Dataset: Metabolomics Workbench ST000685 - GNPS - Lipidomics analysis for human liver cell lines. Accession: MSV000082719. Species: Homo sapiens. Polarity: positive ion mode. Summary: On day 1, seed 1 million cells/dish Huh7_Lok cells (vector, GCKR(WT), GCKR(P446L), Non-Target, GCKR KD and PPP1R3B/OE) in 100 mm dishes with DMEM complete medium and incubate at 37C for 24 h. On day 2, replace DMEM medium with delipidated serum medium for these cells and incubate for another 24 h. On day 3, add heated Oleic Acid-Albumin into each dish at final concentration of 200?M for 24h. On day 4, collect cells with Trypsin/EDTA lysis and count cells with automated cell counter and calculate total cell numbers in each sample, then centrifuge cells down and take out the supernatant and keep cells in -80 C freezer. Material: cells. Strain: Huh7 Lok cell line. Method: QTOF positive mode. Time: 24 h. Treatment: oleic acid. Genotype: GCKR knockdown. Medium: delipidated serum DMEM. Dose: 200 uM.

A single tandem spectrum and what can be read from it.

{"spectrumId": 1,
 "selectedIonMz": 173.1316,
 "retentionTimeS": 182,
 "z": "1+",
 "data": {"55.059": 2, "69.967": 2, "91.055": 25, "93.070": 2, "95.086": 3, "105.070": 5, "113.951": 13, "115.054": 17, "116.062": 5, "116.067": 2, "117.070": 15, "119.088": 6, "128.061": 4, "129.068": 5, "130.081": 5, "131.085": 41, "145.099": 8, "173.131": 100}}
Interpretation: Ion formula C13H17+; adduct and structure open. Confidence 0.99.
Possible structures for C13H18O [M+H-H2O]+ (probability): 0.16 2-(5,6,7,8-tetrahydronaphthalen-2-yl)propan-2-ol, CC(C)(O)c1ccc2c(c1)CCCC2; 0.04 2-(5,6,7,8-tetrahydronaphthalen-1-yl)propan-2-ol, CC(C)(O)c1cccc2c1CCCC2; 0.80 not listed
Peak assignments: 173.131: C13H17+ (precursor); 131.085: C10H11+; 117.070: C9H9+; 116.062: C9H8+•; 115.054: C9H7+; 105.070: C8H9+; 95.086: C7H11+; 93.070: C7H9+; 91.055: C7H7+
